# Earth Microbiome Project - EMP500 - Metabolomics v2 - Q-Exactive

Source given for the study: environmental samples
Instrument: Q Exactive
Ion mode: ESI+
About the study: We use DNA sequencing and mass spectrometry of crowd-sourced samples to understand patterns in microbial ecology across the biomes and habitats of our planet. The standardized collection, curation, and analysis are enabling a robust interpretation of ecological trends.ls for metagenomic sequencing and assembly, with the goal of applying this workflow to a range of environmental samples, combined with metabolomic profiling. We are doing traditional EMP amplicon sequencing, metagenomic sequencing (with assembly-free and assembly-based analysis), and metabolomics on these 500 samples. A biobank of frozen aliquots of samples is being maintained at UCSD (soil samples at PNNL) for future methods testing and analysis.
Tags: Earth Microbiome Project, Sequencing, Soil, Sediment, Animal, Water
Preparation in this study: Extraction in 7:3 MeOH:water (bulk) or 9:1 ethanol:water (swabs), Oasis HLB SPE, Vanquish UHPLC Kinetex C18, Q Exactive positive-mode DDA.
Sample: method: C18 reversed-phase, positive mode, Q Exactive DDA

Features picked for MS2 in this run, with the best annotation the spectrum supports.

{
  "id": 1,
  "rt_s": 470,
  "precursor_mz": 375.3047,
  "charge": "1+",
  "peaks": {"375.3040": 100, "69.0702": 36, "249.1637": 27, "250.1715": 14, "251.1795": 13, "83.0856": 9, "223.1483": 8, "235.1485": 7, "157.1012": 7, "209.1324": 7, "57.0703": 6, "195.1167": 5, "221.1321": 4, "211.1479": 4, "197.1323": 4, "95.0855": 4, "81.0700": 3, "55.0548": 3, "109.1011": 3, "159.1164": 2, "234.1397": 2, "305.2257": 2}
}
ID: The ion is C28H39+. Confidence 1.00.
Assigned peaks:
- 55.0548 C4H7+
- 57.0703 C4H9+
- 69.0702 C5H9+
- 81.0700 C6H9+
- 83.0856 C6H11+
- 95.0855 C7H11+
- 109.1011 C8H13+
- 157.1012 C12H13+
- 159.1164 C12H15+
- 195.1167 C15H15+
- 197.1323 C15H17+
- 209.1324 C16H17+
- 211.1479 C16H19+
- 221.1321 C17H17+
- 223.1483 C17H19+
- 235.1485 C18H19+
- 249.1637 C19H21+
- 250.1715 C19H22+•
- 251.1795 C19H23+
- 305.2257 C23H29+ (loss of C5H10)
- 375.3040 precursor

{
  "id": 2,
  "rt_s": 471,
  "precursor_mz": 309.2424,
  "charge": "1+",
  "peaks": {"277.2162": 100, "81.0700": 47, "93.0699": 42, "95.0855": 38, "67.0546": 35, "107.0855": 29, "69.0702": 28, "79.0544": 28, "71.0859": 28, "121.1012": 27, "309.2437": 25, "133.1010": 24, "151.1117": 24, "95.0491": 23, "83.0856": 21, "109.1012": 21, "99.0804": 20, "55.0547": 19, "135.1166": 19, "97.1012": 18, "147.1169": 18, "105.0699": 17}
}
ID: The ion is C19H33O3+. Likely class: Fatty Acyls. Confidence 1.00.
Assigned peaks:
- 55.0547 C4H7+
- 67.0546 C5H7+
- 69.0702 C5H9+
- 71.0859 C5H11+
- 79.0544 C6H7+
- 81.0700 C6H9+
- 83.0856 C6H11+
- 93.0699 C7H9+
- 95.0491 C6H7O+
- 95.0855 C7H11+
- 97.1012 C7H13+
- 99.0804 C6H11O+
- 105.0699 C8H9+
- 107.0855 C8H11+
- 109.1012 C8H13+
- 151.1117 C10H15O+
- 277.2162 C18H29O2+ (loss of CH4O)
- 309.2437 precursor

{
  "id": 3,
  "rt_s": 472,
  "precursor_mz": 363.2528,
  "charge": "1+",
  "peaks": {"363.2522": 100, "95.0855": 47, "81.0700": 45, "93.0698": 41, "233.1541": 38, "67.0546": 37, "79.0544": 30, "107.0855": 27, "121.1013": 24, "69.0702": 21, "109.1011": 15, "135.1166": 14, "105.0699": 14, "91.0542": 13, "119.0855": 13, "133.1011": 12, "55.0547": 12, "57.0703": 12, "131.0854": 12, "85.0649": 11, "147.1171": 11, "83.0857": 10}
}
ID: The ion is C22H35O4+. Confidence 1.00.
Assigned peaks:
- 55.0547 C4H7+
- 57.0703 C4H9+
- 67.0546 C5H7+
- 69.0702 C5H9+
- 79.0544 C6H7+
- 81.0700 C6H9+
- 83.0857 C6H11+
- 85.0649 C5H9O+
- 91.0542 C7H7+
- 93.0698 C7H9+
- 95.0855 C7H11+
- 105.0699 C8H9+
- 107.0855 C8H11+
- 109.1011 C8H13+
- 119.0855 C9H11+
- 233.1541 C15H21O2+
- 363.2522 precursor

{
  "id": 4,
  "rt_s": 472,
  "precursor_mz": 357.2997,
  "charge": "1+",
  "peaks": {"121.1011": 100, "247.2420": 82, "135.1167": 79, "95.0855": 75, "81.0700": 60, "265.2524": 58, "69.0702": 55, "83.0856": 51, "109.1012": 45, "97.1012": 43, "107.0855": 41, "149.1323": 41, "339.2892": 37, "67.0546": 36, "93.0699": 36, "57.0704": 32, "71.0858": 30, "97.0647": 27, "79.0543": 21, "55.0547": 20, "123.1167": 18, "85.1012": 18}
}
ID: Lipid MG 18:1 (C21H40O4, [M+H]+); chains and positions are not fixed. Confidence 0.97.
Assigned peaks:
- 55.0547 C4H7+
- 57.0704 C4H9+
- 67.0546 C5H7+
- 69.0702 C5H9+
- 71.0858 C5H11+
- 79.0543 C6H7+
- 81.0700 C6H9+
- 83.0856 C6H11+
- 85.1012 C6H13+
- 93.0699 C7H9+
- 95.0855 C7H11+
- 97.0647 C6H9O+
- 97.1012 C7H13+
- 107.0855 C8H11+
- 109.1012 C8H13+
- 123.1167 C9H15+
- 149.1323 C11H17+
- 247.2420 C18H31+
- 265.2524 C18H33O+ (loss of C3H8O3)
- 339.2892 C21H39O3+ (loss of H2O)

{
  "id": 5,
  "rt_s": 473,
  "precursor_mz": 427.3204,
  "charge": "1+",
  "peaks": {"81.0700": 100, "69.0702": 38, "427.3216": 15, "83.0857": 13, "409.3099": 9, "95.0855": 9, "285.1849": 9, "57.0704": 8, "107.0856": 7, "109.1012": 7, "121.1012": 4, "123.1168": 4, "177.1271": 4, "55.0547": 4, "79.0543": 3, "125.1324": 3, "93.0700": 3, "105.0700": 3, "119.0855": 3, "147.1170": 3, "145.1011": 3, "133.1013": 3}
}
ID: Level 3: related to the [M+H]+ ion of Ergosterol peroxide, CC(C)C(C)C=CC(C)C1CCC2C1(C)CCC1C23C=CC2(CC(O)CCC12C)OO3, with -H2 (-2.0157 Da). Likely C28H42O3, observed as [M+H]+. The link is tentative.
Assigned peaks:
- 55.0547 C4H7+
- 57.0704 C4H9+
- 69.0702 C5H9+
- 79.0543 C6H7+
- 81.0700 C6H9+
- 83.0857 C6H11+
- 93.0700 C7H9+
- 95.0855 C7H11+
- 105.0700 C8H9+
- 107.0856 C8H11+
- 109.1012 C8H13+
- 119.0855 C9H11+
- 123.1168 C9H15+
- 409.3099 C28H41O2+ (loss of H2O)
- 427.3216 precursor

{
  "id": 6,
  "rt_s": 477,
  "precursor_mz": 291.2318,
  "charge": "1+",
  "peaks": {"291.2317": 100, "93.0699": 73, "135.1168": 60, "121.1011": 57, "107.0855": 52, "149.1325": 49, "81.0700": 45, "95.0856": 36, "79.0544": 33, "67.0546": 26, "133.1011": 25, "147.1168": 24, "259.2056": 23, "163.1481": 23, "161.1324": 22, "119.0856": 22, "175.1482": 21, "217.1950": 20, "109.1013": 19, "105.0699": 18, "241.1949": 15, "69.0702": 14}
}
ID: The ion is C19H31O2+. Confidence 1.00.
Assigned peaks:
- 67.0546 C5H7+
- 69.0702 C5H9+
- 79.0544 C6H7+
- 81.0700 C6H9+
- 93.0699 C7H9+
- 95.0856 C7H11+
- 105.0699 C8H9+
- 107.0855 C8H11+
- 109.1013 C8H13+
- 119.0856 C9H11+
- 149.1325 C11H17+
- 161.1324 C12H17+
- 163.1481 C12H19+
- 175.1482 C13H19+
- 217.1950 C16H25+ (loss of C3H6O2)
- 241.1949 C18H25+ (loss of CH6O2)
- 259.2056 C18H27O+ (loss of CH4O)
- 291.2317 precursor

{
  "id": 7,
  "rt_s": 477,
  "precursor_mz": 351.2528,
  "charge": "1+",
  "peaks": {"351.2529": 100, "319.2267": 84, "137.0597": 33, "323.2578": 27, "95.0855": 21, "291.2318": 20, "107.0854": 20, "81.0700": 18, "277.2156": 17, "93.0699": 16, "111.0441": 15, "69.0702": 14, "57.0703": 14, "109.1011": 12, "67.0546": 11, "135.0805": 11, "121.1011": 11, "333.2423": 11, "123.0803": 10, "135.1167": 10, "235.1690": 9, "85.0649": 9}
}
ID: The ion is C21H35O4+. Confidence 1.00.
Assigned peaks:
- 57.0703 C4H9+
- 67.0546 C5H7+
- 69.0702 C5H9+
- 81.0700 C6H9+
- 85.0649 C5H9O+
- 93.0699 C7H9+
- 95.0855 C7H11+
- 107.0854 C8H11+
- 109.1011 C8H13+
- 111.0441 C6H7O2+
- 123.0803 C8H11O+
- 135.0805 C9H11O+
- 137.0597 C8H9O2+
- 235.1690 C15H23O2+
- 277.2156 C18H29O2+ (loss of C3H6O2)
- 291.2318 C19H31O2+ (loss of C2H4O2)
- 319.2267 C20H31O3+ (loss of CH4O)
- 323.2578 C20H35O3+ (loss of CO)
- 333.2423 C21H33O3+ (loss of H2O)
- 351.2529 precursor

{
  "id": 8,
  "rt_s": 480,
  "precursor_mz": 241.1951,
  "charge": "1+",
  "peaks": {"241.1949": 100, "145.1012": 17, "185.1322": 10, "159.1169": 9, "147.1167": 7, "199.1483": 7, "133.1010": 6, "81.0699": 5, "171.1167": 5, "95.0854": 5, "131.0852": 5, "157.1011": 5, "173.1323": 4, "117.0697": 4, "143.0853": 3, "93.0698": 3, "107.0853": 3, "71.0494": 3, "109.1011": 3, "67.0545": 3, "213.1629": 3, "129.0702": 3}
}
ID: The ion is C18H25+. Confidence 1.00.
Assigned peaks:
- 67.0545 C5H7+
- 81.0699 C6H9+
- 93.0698 C7H9+
- 95.0854 C7H11+
- 107.0853 C8H11+
- 109.1011 C8H13+
- 117.0697 C9H9+
- 129.0702 C10H9+
- 143.0853 C11H11+ (loss of C7H14)
- 157.1011 C12H13+ (loss of C6H12)
- 159.1169 C12H15+ (loss of C6H10)
- 171.1167 C13H15+ (loss of C5H10)
- 173.1323 C13H17+ (loss of C5H8)
- 185.1322 C14H17+ (loss of C4H8)
- 199.1483 C15H19+ (loss of C3H6)
- 213.1629 C16H21+ (loss of C2H4)
- 241.1949 precursor

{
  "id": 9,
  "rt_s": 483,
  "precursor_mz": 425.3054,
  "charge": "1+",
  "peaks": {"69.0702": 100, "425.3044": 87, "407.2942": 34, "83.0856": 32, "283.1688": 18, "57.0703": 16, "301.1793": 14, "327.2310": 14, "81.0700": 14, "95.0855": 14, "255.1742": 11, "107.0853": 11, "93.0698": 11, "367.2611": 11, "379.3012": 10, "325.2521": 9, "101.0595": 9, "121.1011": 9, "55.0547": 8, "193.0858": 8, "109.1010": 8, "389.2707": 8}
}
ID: The ion is C28H41O3+. Confidence 0.99.
Assigned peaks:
- 55.0547 C4H7+
- 57.0703 C4H9+
- 69.0702 C5H9+
- 81.0700 C6H9+
- 83.0856 C6H11+
- 93.0698 C7H9+
- 95.0855 C7H11+
- 101.0595 C5H9O2+
- 107.0853 C8H11+
- 109.1010 C8H13+
- 193.0858 C11H13O3+
- 255.1742 C18H23O+
- 283.1688 C19H23O2+
- 301.1793 C19H25O3+
- 325.2521 C23H33O+
- 327.2310 C22H31O2+ (loss of C6H10O)
- 407.2942 C28H39O2+ (loss of H2O)
- 425.3044 precursor

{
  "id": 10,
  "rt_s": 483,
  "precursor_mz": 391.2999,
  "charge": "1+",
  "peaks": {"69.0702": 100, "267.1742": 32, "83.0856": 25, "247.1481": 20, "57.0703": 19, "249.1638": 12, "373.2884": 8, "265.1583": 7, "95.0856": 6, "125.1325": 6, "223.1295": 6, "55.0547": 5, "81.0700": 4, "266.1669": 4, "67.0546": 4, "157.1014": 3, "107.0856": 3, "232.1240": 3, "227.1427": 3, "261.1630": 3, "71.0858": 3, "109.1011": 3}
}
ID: The ion is C28H39O+. Confidence 0.97.
Assigned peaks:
- 55.0547 C4H7+
- 57.0703 C4H9+
- 69.0702 C5H9+
- 81.0700 C6H9+
- 83.0856 C6H11+
- 95.0856 C7H11+
- 125.1325 C9H17+
- 247.1481 C19H19+
- 249.1638 C19H21+
- 265.1583 C19H21O+
- 267.1742 C19H23O+
- 373.2884 C28H37+ (loss of H2O)

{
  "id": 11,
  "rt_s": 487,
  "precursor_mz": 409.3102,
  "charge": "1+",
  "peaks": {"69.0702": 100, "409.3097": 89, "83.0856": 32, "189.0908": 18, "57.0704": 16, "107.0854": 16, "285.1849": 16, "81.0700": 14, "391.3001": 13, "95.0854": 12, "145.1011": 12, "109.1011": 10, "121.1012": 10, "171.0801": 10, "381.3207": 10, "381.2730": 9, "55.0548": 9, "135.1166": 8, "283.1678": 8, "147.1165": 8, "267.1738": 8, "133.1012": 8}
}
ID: The ion is C28H41O2+. Confidence 1.00.
Assigned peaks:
- 55.0548 C4H7+
- 57.0704 C4H9+
- 69.0702 C5H9+
- 81.0700 C6H9+
- 83.0856 C6H11+
- 95.0854 C7H11+
- 107.0854 C8H11+
- 109.1011 C8H13+
- 171.0801 C12H11O+
- 189.0908 C12H13O2+
- 267.1738 C19H23O+
- 285.1849 C19H25O2+
- 391.3001 C28H39O+ (loss of H2O)
- 409.3097 precursor

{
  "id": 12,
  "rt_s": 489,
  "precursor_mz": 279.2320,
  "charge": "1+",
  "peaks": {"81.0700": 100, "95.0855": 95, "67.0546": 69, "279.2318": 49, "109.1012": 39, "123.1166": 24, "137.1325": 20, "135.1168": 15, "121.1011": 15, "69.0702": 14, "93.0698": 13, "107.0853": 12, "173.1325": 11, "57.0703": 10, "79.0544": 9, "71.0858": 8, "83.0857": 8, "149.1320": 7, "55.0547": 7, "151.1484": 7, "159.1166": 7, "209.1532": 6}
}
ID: The ion is C18H31O2+. Likely class: Fatty Acyls. Confidence 1.00.
Assigned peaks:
- 55.0547 C4H7+
- 57.0703 C4H9+
- 67.0546 C5H7+
- 69.0702 C5H9+
- 71.0858 C5H11+
- 79.0544 C6H7+
- 81.0700 C6H9+
- 83.0857 C6H11+
- 93.0698 C7H9+
- 95.0855 C7H11+
- 107.0853 C8H11+
- 109.1012 C8H13+
- 123.1166 C9H15+
- 137.1325 C10H17+
- 149.1320 C11H17+
- 151.1484 C11H19+
- 209.1532 C13H21O2+ (loss of C5H10)
- 279.2318 precursor

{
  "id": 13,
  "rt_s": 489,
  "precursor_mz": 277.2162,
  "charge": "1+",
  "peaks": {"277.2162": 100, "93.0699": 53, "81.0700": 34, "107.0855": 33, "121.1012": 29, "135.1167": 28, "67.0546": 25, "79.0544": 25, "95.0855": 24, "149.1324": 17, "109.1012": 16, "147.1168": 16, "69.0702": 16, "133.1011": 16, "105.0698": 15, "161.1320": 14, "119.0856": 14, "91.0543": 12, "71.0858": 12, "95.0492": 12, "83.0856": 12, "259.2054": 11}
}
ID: The ion is C18H29O2+. Possibly formed in the source. Confidence 1.00.
Assigned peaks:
- 67.0546 C5H7+
- 69.0702 C5H9+
- 71.0858 C5H11+
- 79.0544 C6H7+
- 81.0700 C6H9+
- 83.0856 C6H11+
- 91.0543 C7H7+
- 93.0699 C7H9+
- 95.0492 C6H7O+
- 95.0855 C7H11+
- 105.0698 C8H9+
- 107.0855 C8H11+
- 109.1012 C8H13+
- 119.0856 C9H11+
- 149.1324 C11H17+
- 161.1320 C12H17+
- 259.2054 C18H27O+ (loss of H2O)
- 277.2162 precursor

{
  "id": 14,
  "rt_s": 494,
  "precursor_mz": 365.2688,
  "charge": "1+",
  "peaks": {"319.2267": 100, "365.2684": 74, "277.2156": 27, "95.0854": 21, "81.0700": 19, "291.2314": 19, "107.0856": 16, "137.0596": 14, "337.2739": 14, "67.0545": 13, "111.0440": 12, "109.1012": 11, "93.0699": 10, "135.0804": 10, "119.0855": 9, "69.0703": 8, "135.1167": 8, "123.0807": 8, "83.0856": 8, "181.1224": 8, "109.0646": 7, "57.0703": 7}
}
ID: The ion is C22H37O4+. Confidence 0.97.
Assigned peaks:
- 57.0703 C4H9+
- 67.0545 C5H7+
- 69.0703 C5H9+
- 81.0700 C6H9+
- 83.0856 C6H11+
- 93.0699 C7H9+
- 95.0854 C7H11+
- 107.0856 C8H11+
- 109.0646 C7H9O+
- 109.1012 C8H13+
- 111.0440 C6H7O2+
- 119.0855 C9H11+
- 123.0807 C8H11O+
- 135.0804 C9H11O+
- 137.0596 C8H9O2+
- 181.1224 C11H17O2+
- 277.2156 C18H29O2+ (loss of C4H8O2)
- 291.2314 C19H31O2+ (loss of C3H6O2)
- 319.2267 C20H31O3+ (loss of C2H6O)
- 337.2739 C21H37O3+ (loss of CO)
- 365.2684 precursor

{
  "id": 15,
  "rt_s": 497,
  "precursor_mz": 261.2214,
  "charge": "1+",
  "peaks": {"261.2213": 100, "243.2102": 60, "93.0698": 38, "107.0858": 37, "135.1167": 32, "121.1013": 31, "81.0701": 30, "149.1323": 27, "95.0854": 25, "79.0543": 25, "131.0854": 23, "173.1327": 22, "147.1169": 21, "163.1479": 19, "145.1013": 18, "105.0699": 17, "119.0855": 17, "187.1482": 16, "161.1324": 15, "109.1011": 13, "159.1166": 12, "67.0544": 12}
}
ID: The ion is C18H29O+. Likely class: Fatty Acyls. Confidence 1.00.
Assigned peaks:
- 67.0544 C5H7+
- 79.0543 C6H7+
- 81.0701 C6H9+
- 93.0698 C7H9+
- 95.0854 C7H11+
- 105.0699 C8H9+
- 107.0858 C8H11+
- 109.1011 C8H13+
- 119.0855 C9H11+
- 149.1323 C11H17+
- 159.1166 C12H15+
- 161.1324 C12H17+
- 163.1479 C12H19+ (loss of C6H10O)
- 173.1327 C13H17+ (loss of C5H12O)
- 187.1482 C14H19+ (loss of C4H10O)
- 243.2102 C18H27+ (loss of H2O)
- 261.2213 precursor

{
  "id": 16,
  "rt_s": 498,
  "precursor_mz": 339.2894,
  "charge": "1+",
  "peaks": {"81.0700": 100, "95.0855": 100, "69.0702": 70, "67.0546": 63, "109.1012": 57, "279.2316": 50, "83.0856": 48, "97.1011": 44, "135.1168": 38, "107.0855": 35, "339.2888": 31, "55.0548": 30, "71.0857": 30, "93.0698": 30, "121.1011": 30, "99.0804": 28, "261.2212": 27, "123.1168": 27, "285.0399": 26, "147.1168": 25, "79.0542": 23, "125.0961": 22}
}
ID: The ion is C21H39O3+. Likely class: Glycerolipids. Confidence 1.00.
Assigned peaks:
- 55.0548 C4H7+
- 67.0546 C5H7+
- 69.0702 C5H9+
- 71.0857 C5H11+
- 79.0542 C6H7+
- 81.0700 C6H9+
- 83.0856 C6H11+
- 93.0698 C7H9+
- 95.0855 C7H11+
- 97.1011 C7H13+
- 99.0804 C6H11O+
- 107.0855 C8H11+
- 109.1012 C8H13+
- 123.1168 C9H15+
- 125.0961 C8H13O+
- 261.2212 C18H29O+ (loss of C3H10O2)
- 279.2316 C18H31O2+ (loss of C3H8O)
- 339.2888 precursor

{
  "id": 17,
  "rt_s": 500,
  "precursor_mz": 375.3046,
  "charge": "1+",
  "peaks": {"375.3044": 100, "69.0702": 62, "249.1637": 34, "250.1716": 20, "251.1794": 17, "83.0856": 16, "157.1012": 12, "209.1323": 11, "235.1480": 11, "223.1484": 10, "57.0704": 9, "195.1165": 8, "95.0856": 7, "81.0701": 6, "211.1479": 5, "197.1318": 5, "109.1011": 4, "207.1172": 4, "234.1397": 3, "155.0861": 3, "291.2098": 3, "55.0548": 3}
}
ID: The ion is C28H39+. Confidence 1.00.
Assigned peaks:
- 55.0548 C4H7+
- 57.0704 C4H9+
- 69.0702 C5H9+
- 81.0701 C6H9+
- 83.0856 C6H11+
- 95.0856 C7H11+
- 109.1011 C8H13+
- 155.0861 C12H11+
- 157.1012 C12H13+
- 195.1165 C15H15+
- 197.1318 C15H17+
- 207.1172 C16H15+
- 209.1323 C16H17+
- 211.1479 C16H19+
- 223.1484 C17H19+
- 235.1480 C18H19+
- 249.1637 C19H21+
- 250.1716 C19H22+•
- 251.1794 C19H23+
- 291.2098 C22H27+ (loss of C6H12)
- 375.3044 precursor

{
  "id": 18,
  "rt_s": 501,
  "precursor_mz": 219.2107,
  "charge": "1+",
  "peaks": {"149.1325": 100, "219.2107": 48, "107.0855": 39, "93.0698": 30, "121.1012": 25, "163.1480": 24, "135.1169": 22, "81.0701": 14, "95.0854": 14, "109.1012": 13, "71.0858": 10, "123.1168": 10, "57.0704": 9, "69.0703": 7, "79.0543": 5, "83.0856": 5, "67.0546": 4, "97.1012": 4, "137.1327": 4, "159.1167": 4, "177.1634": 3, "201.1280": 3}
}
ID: The ion is C16H27+. Confidence 1.00.
Assigned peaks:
- 57.0704 C4H9+
- 67.0546 C5H7+
- 69.0703 C5H9+
- 71.0858 C5H11+
- 79.0543 C6H7+
- 81.0701 C6H9+
- 83.0856 C6H11+
- 93.0698 C7H9+
- 95.0854 C7H11+
- 107.0855 C8H11+
- 109.1012 C8H13+
- 123.1168 C9H15+ (loss of C7H12)
- 149.1325 C11H17+ (loss of C5H10)
- 163.1480 C12H19+ (loss of C4H8)
- 219.2107 precursor

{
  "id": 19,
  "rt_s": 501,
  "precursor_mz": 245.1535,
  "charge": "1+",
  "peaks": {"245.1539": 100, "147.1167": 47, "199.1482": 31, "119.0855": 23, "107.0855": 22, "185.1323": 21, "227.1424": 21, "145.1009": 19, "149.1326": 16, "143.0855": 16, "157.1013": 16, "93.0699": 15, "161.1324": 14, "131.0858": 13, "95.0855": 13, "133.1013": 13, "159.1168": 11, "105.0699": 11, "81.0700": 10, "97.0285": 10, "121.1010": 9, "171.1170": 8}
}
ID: The ion is C16H21O2+. Confidence 1.00.
Assigned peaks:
- 81.0700 C6H9+
- 93.0699 C7H9+
- 95.0855 C7H11+
- 97.0285 C5H5O2+
- 105.0699 C8H9+
- 107.0855 C8H11+
- 119.0855 C9H11+
- 143.0855 C11H11+
- 149.1326 C11H17+ (loss of C5H4O2)
- 157.1013 C12H13+ (loss of C4H8O2)
- 159.1168 C12H15+ (loss of C4H6O2)
- 161.1324 C12H17+ (loss of C4H4O2)
- 171.1170 C13H15+ (loss of C3H6O2)
- 185.1323 C14H17+ (loss of C2H4O2)
- 199.1482 C15H19+ (loss of CH2O2)
- 227.1424 C16H19O+ (loss of H2O)
- 245.1539 precursor

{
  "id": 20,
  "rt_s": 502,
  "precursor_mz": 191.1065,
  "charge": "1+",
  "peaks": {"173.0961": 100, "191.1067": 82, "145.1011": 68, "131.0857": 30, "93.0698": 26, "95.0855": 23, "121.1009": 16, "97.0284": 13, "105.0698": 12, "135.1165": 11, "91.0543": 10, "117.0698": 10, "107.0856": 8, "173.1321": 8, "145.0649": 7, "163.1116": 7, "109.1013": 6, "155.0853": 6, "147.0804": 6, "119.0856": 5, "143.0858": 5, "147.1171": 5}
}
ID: The ion is C12H15O2+. Possibly formed in the source. Confidence 1.00.
Assigned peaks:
- 91.0543 C7H7+
- 93.0698 C7H9+ (loss of C5H6O2)
- 95.0855 C7H11+ (loss of C5H4O2)
- 97.0284 C5H5O2+ (loss of C7H10)
- 105.0698 C8H9+ (loss of C4H6O2)
- 107.0856 C8H11+ (loss of C4H4O2)
- 109.1013 C8H13+ (loss of C4H2O2)
- 117.0698 C9H9+ (loss of C3H6O2)
- 119.0856 C9H11+ (loss of C3H4O2)
- 143.0858 C11H11+ (loss of CH4O2)
- 145.0649 C10H9O+ (loss of C2H6O)
- 147.0804 C10H11O+ (loss of C2H4O)
- 155.0853 C12H11+ (loss of 2 H2O)
- 163.1116 C11H15O+ (loss of CO)
- 173.0961 C12H13O+ (loss of H2O)
- 191.1067 precursor
